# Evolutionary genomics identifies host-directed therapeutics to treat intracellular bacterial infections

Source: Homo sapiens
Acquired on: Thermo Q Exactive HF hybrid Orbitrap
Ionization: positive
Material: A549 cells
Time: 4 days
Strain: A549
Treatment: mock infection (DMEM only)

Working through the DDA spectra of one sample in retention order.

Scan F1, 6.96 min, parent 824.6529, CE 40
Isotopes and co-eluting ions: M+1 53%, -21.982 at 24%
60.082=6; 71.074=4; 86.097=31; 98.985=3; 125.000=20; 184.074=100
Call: [M+H]+ of PC O-40:4, C48H90NO7P (rule-based lipid annotation). Only the total of carbons and double bonds is known.

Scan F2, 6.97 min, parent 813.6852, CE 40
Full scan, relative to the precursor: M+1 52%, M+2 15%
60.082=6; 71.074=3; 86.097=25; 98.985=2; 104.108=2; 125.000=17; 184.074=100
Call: Lipid: SM 42:2;O2 (C47H93N2O6P, [M+H]+). Sum composition; the individual chains are not resolved.

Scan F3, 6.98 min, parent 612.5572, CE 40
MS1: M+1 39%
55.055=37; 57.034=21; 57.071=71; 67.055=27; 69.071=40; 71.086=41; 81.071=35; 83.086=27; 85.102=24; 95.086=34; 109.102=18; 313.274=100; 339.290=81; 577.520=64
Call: diacylglycerol; DG 16:0_18:1; C37H70O5; [M+NH4]+.

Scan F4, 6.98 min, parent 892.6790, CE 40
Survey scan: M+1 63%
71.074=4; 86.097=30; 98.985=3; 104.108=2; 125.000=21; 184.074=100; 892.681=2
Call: Level 3: PC 44:5 | C52H94NO8P | [M+H]+.

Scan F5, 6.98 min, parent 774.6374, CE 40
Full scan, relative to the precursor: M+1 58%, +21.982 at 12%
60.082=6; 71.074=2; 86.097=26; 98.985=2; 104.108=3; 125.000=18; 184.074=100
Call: Level 3: PC O-36:1 | C44H88NO7P | [M+H]+.

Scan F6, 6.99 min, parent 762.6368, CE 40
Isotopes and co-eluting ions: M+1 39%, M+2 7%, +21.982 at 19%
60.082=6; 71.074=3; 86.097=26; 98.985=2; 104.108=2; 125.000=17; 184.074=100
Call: [M+H]+ of PC O-35:0, C43H88NO7P (rule-based lipid annotation).

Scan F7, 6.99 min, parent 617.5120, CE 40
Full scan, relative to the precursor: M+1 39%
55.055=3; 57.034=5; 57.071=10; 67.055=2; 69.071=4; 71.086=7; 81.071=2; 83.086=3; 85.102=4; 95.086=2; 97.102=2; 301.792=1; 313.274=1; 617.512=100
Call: Likely formula C37H70O5 ([M+Na]+, ion C37H70NaO5+).

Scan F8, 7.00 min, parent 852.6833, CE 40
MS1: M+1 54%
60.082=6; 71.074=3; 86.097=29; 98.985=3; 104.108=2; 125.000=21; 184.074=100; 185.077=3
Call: ether phosphatidylcholine; PC O-42:4; C50H94NO7P; [M+H]+.

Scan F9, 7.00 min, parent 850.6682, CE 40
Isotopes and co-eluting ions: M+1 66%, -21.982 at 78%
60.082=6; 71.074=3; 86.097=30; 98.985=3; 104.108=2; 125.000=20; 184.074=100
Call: Lipid: PC O-42:5 (C50H92NO7P, [M+H]+).

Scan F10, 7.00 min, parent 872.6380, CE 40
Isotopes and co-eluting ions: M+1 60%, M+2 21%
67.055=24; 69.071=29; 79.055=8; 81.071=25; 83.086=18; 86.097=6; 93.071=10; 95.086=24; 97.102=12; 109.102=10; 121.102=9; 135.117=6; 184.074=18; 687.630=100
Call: Fragments are those of a phosphatidylserine. Mass fits PS 42:2, C48H90NO10P, as [M+H]+. Sum composition; the individual chains are not resolved.

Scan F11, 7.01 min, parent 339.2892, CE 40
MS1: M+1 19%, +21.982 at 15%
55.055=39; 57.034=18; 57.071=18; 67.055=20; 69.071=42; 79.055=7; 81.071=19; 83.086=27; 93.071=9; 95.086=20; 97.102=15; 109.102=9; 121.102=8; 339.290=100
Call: Ion formula C21H39O3+; adduct and structure open. Possibly formed in the source.

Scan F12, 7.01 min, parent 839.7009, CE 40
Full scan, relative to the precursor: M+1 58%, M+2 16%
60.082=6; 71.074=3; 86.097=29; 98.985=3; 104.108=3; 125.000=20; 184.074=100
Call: SM 44:3;O2, C49H95N2O6P, [M+H]+; sphingomyelin by its class-specific fragments.

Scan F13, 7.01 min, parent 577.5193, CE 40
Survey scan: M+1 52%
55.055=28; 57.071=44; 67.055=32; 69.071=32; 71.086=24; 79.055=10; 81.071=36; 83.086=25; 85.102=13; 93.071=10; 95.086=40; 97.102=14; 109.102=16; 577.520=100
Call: Ion formula C37H69O4+; adduct and structure open.

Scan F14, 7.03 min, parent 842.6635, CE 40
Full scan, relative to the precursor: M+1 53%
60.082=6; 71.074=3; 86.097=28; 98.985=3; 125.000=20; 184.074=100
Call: Level 3: PC 40:2 | C48H92NO8P | [M+H]+.

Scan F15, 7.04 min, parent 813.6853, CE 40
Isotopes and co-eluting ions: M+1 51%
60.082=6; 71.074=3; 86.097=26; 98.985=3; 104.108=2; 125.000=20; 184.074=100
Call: [M+H]+ of SM 42:2;O2, C47H93N2O6P (rule-based lipid annotation).

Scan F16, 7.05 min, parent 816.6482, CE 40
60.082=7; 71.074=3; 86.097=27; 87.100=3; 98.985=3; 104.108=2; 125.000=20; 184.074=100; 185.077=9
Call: [M+H]+ of PC 38:1, C46H90NO8P.

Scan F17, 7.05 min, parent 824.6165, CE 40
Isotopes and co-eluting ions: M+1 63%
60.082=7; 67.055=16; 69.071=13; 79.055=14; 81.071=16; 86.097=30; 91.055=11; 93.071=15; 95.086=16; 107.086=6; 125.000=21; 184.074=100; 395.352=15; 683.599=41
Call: Ion formula C47H87NO8P+; adduct and structure open.

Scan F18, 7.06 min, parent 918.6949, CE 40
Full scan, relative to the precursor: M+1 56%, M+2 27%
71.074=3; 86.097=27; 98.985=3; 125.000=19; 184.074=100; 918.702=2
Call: Lipid: PC 46:6 (C54H96NO8P, [M+H]+).

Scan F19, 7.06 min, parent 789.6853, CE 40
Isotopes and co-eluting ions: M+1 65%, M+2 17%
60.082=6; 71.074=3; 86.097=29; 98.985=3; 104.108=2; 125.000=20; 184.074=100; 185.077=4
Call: [M+H]+ of SM 40:0;O2, C45H93N2O6P (rule-based lipid annotation). Only the total of carbons and double bonds is known.

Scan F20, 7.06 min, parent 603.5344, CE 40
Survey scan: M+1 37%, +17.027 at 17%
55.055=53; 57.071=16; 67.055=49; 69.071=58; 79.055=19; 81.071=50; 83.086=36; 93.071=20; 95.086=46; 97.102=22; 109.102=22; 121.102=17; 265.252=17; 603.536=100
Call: Likely formula C39H72O5 ([M+H-H2O]+, ion C39H71O4+).
